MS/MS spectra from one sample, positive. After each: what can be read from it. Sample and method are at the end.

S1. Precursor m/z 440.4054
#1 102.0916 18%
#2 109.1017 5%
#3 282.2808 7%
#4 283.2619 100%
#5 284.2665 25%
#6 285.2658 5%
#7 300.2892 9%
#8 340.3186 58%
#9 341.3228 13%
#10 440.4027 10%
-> Ion C27H54NO3+, likely [M+H]+ of C27H53NO3; structure open. (p = 0.93). Observed at 6.0 min.
Candidates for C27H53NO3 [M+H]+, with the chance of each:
  CCCCCCCCCCCCCCCC(=O)OCCN1C(C)(C)CC(O)CC1(C)C (in silico) (0.21)
  other (0.79)
Annotated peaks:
  102.0916 C5H12NO+
  109.1017 C8H13+
  282.2808 C18H36NO+
  283.2619 C18H35O2+
  300.2892 C18H38NO2+
  340.3186 C21H42NO2+

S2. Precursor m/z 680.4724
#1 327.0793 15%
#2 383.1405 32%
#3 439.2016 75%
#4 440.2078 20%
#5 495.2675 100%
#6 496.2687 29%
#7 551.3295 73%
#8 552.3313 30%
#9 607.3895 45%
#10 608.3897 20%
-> Ion formula C42H67NO4P+; adduct and structure open. (p = 0.94). Observed at 8.0 min.
Annotated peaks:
  383.1405 C22H24O4P+
  439.2016 C26H32O4P+
  495.2675 C30H40O4P+
  551.3295 C34H48O4P+
  607.3895 C38H56O4P+
  608.3897 C37H55NO4P+

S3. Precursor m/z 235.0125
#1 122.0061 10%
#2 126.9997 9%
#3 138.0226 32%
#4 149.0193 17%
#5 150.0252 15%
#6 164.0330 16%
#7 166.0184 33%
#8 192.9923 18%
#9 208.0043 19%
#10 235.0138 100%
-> Best structure, with high confidence: Riluzole, Nc1nc2ccc(OC(F)(F)F)cc2s1 (C8H5F3N2OS, [M+H]+). (p = 0.95). Observed at 4.2 min.
Candidates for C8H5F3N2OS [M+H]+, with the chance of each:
  Riluzole, Nc1nc2ccc(OC(F)(F)F)cc2s1 (0.95)
  other (0.05)
Annotated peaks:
  164.0330 C6H5F3NO+
  192.9923 C7H4F3OS+
  208.0043 C7H5F3NOS+
  235.0138 C8H6F3N2OS+ precursor

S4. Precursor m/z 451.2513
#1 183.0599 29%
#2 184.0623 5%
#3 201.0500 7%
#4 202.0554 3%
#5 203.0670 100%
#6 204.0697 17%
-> Ion formula C28H33F2N2O+; adduct and structure open. (p = 1.00). Observed at 4.5 min.
Annotated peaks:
  201.0500 C13H7F2+
  203.0670 C13H9F2+

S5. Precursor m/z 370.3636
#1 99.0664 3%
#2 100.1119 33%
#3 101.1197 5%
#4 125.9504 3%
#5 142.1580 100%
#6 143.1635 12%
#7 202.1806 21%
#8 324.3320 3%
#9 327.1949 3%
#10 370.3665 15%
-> Ion C23H48NO2+, likely [M+H]+ of C23H47NO2; structure open. (p = 0.96). Observed at 6.0 min.
Candidates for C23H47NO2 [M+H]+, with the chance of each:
  CCCCCCCCCCCCOC(=O)CCN(CCCC)CCCC (in silico) (0.15)
  other (0.85)
Annotated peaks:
  100.1119 C6H14N+
  142.1580 C9H20N+
  202.1806 C11H24NO2+
  370.3665 C23H48NO2+ precursor

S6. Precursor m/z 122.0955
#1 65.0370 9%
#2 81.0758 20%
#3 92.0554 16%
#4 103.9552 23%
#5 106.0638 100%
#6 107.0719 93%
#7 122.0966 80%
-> Ion C8H12N+, likely [M+H]+ of C8H11N; structure open. (p = 0.96). Observed at 8.4 min.
Candidates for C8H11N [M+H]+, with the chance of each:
  N,N-Dimethylaniline, CN(C)c1ccccc1 (0.35)
  2,4,6-Trimethylpyridine, Cc1cc(C)nc(C)c1 (0.11)
  other (0.54)
Annotated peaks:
  65.0370 C5H5+
  106.0638 C7H8N+
  122.0966 C8H12N+ precursor

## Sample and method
Mass spectrometer: maXis
Extract: methanol
Dose: 10 µM
Run type: standard
Data set: NIH Pharmacologically Active Library
Repository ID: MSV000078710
